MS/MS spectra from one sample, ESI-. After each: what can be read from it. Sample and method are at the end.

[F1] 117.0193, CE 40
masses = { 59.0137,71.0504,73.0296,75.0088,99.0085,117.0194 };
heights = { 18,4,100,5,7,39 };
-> Ion formula C4H5O4-; adduct and structure open. (p = 1.00). Retention 9.4 min.

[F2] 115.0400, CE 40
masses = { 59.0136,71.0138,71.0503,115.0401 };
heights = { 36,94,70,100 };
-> Ion C5H7O3-, likely [M-H]- of C5H8O3; structure open. (p = 0.96). Retention 9.4 min.
Possible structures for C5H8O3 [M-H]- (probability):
- 5-oxopentanoate, O=CCCCC(=O)O: 18%
- something else: 82%

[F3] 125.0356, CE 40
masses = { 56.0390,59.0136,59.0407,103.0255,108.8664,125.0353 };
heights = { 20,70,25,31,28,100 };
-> Not annotated. Retention 9.4 min.

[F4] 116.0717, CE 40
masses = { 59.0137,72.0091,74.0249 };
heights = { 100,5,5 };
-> Ion formula C5H10NO2-; adduct and structure open. (p = 1.00). Retention 9.5 min.

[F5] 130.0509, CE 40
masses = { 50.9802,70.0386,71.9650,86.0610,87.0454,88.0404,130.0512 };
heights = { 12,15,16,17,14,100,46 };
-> Ion formula C5H8NO3-; adduct and structure open. Class: Carboxylic acids and derivatives. (p = 1.00). Retention 9.5 min.

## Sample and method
Species: Homo sapiens
MS platform: Thermo Q Exactive Plus Orbitrap
Clinical group: glioblastoma
Material: peripheral blood myeloid cells
Run details: treatment: PBMC; chromatography: HILIC; Water''s Xbridge amide (100 x 3mm, 3.5 um)
Dataset: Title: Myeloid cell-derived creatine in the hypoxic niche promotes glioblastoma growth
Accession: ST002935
